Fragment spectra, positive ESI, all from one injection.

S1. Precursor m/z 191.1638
	77.059   24 <C3H9O2+ (loss of C7H14O)>
	99.080   30 <C6H11O+ (loss of C4H12O2)>
	115.111   79 <C7H15O+ (loss of C3H8O2)>
	117.091   100 <C6H13O2+ (loss of C4H10O)>
	118.090   19
	122.095   14
	144.094   13
	148.076   29
	169.038   15
	191.164   31 <C10H23O3+ precursor>
Result: C10H23O3+; most likely C10H22O3 as [M+H]+. No structure assigned. Estimated probability 0.90. Elutes at 3.0 min.

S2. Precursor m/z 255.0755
	154.063   23
	155.060   4 <C10H7N2+ (loss of C4H4O3)>
	179.060   4 <C12H7N2+ (loss of C2H4O3)>
	181.076   70 <C12H9N2+ (loss of C2H2O3)>
	182.079   9
	209.070   32 <C13H9N2O+ (loss of CH2O2)>
	227.081   100 <C13H11N2O2+ (loss of CO)>
	228.081   12
	237.065   15 <C14H9N2O2+ (loss of H2O)>
	255.075   94 <C14H11N2O3+ precursor>
Result: C14H11N2O3+; most likely C14H10N2O3 as [M+H]+. No structure assigned. Estimated probability 0.99. Elutes at 3.1 min.
Candidates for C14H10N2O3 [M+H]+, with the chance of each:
9H-Pyrido(3,4-b)indole-3-carboxylic acid, 1-acetyl-, CC(=O)c1nc(C(=O)O)cc2c1[nH]c1ccccc12 15%
O=C(O)c1cc2c([nH]c3ccccc32)c(C=CO)n1 (in silico) 10%
not listed 75%

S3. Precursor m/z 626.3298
	178.061   53 <C8H8N3O2+>
	183.149   36 <C10H19N2O+>
	206.055   42 <C9H8N3O3+>
	211.144   72 <C11H19N2O2+>
	273.134   93 <C16H19NO3+•>
	301.129   61
	326.207   100 <C17H24N7+>
	398.182   81 <C22H26N2O5+•>
	399.185   19
	511.266   20
Result: C31H44N7O7+; most likely C31H43N7O7 as [M+H]+. No structure assigned. Estimated probability 0.96. Elutes at 3.2 min.

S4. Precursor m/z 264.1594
	99.079   11 <C6H11O+ (*C(=O)CCCCC)>
	120.080   94 <C8H10N+ phenylalanine immonium>
	121.083   9
	166.085   100 <C9H12NO2+ (*NC(Cc1ccccc1)C(=O)O)>
	167.089   9
	218.151   3
	264.163   5
Result: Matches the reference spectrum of Phe-C6:0. Formula C15H21NO3, ion [M+H]+, structure CCCCCC(=O)NC(Cc1ccccc1)C(=O)O. Elutes at 3.2 min.

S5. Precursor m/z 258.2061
	86.095   66 <C5H12N+ (loss of C9H16O3)>
	127.112   14
	132.101   100 <C6H14NO2+ (loss of C8H14O)>
	133.102   8
	212.202   4
	258.208   3
Result: C14H28NO3+; most likely C14H27NO3 as [M+H]+. No structure assigned. Estimated probability 1.00. Elutes at 3.7 min.
Candidates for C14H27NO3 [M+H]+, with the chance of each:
Leu-C8:0, CCCCCCCC(=O)NC(CC(C)C)C(=O)O 14%
3-methyl-2-(octanoylamino)pentanoic acid, CCCCCCCC(=O)NC(C(=O)O)C(C)CC (in silico) 6%
not listed 80%

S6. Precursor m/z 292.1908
	120.080   92 <C8H10N+ phenylalanine immonium>
	121.083   9
	127.110   6 <C8H15O+ (*C(=O)CCCCCCC)>
	131.046   3
	166.085   100 <C9H12NO2+ (*NC(Cc1ccccc1)C(=O)O)>
	167.088   14
	246.191   2
	292.187   3 <C17H26NO3+ precursor>
Result: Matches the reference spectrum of Phe-C8:0. Formula C17H25NO3, ion [M+H]+, structure CCCCCCCC(=O)NC(Cc1ccccc1)C(=O)O. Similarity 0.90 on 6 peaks. Elutes at 3.8 min.

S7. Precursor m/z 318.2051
	93.070   7 <C7H9+>
	107.071   5
	120.080   84 <C8H10N+ (loss of C11H18O3)>
	135.117   10 <C10H15+ (loss of C9H13NO3)>
	149.062   6
	166.086   100 <C9H12NO2+ (loss of C10H16O)>
	167.093   7
	205.109   5
	258.165   6
	262.067   5
Result: Ion formula C19H28NO3+; adduct and structure open. Likely class: Carboxylic acids and derivatives. Estimated probability 1.00. Elutes at 4.1 min.

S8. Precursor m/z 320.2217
	81.069   3 <C6H9+>
	85.101   4 <C6H13+>
	95.085   4 <C7H11+>
	120.079   84 <C8H10N+ phenylalanine immonium>
	121.081   6
	155.143   5 <C10H19O+ (*C(=O)CCCCCCCCC)>
	166.085   100 <C9H12NO2+ (*NC(Cc1ccccc1)C(=O)O)>
	167.090   11
Result: Neutral formula C19H29NO3 ([M+H]+); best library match Phe-C10:0, SMILES C(CC)CCCCCCC(=O)NC(Cc1ccccc1)C(=O)O. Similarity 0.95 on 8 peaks. Elutes at 4.5 min.

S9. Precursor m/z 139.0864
	80.049   6 <C5H6N+ (loss of C2H5NO)>
	95.048   8 <C6H7O+ (loss of CH4N2)>
	108.069   6
	109.073   16
	121.075   35 <C7H9N2+ (loss of H2O)>
	139.086   100 <C7H11N2O+ precursor>
Result: C7H11N2O+; most likely C7H10N2O as [M+H]+. No structure assigned. Estimated probability 0.94. Elutes at 5.6 min.
Candidates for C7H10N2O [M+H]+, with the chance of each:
(5-cyclopropyl-1H-imidazol-2-yl)methanol, OCc1ncc(C2CC2)[nH]1 16%
CCc1cncc(CO)n1 (in silico) 10%
2-(6-methylpyrazin-2-yl)ethanol, Cc1cncc(CCO)n1 8%
not listed 66%

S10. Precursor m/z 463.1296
	209.010   10
	223.062   79
	224.067   19
	225.045   100
	226.040   18
	227.022   15
	299.064   63
	300.068   23
	301.056   11 <C16H8F3N2O+ (loss of C7H14O2S)>
	355.070   25
Result: Ion formula C23H22F3N2O3S+; adduct and structure open. Estimated probability 1.00. Elutes at 5.9 min.

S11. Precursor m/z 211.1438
	86.096   13 <C5H12N+ (loss of C6H7NO2)>
	87.091   2 <C4H11N2+ (loss of C7H8O2)>
	97.063   2
	98.036   2
	154.072   5 <C7H10N2O2+•>
	155.159   2
	168.138   3 <C10H18NO+ (loss of HNCO)>
	183.147   10 <C10H19N2O+ (loss of CO)>
	184.154   2
	211.144   100 <C11H19N2O2+ precursor>
Result: Ion formula C11H19N2O2+; adduct and structure open. Estimated probability 1.00. Elutes at 8.5 min.
Candidates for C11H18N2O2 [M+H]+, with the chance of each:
Cyclo(proline-leucine), CC(C)CC1NC(=O)C2CCCN2C1=O 19%
CCCCC1NC(=O)C2CCCN2C1=O 8%
not listed 73%

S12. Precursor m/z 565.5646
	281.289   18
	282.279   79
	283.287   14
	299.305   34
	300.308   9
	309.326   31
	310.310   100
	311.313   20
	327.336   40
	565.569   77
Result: Unknown. Elutes at 9.4 min.

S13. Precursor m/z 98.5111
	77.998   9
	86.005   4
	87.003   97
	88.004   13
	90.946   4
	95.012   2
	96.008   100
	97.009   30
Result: Unknown. Elutes at 10.1 min.

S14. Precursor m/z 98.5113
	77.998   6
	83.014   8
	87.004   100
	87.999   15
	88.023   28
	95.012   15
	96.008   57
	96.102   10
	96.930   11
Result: Unassigned. Elutes at 11.2 min.

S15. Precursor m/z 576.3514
	110.071   24 <C5H8N3+>
	116.071   21
	178.135   28 <C12H18O+•>
	211.143   13 <C11H19N2O2+>
	223.156   43 <C13H21NO2+•>
	224.154   12 <C17H20+•>
	251.150   39 <C14H21NO3+•>
	326.207   62 <C17H24N7+>
	461.289   15
	576.350   100 <C28H46N7O6+ precursor>
Result: C28H46N7O6+; most likely C28H45N7O6 as [M+H]+. No structure assigned. Estimated probability 0.93. Elutes at 11.2 min.
Candidates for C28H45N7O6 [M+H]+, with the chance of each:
CC(C)CC(NC(=O)C1CCCN1C(=O)C(CC(C)C)NC(=O)C(N)Cc1cnc[nH]1)C(=O)N1CCCC1C(=O)O 13%
CCC(C)C(NC(=O)C1CCCN1C(=O)C(NC(=O)C(N)Cc1cnc[nH]1)C(C)CC)C(=O)N1CCCC1C(=O)O (in silico) 4%
CCC(C)C(NC(=O)C(N)Cc1cnc[nH]1)C(=O)N1CCCC1C(=O)NC(CC(C)C)C(=O)N1CCCC1C(=O)O (in silico) 3%
not listed 80%

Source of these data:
Mass spectrometer: maXis 4G
Study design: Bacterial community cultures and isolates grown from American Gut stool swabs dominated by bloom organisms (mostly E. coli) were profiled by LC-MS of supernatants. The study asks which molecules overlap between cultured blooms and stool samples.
Sample metadata: run type: blank
Project: AMG Bloom Attack
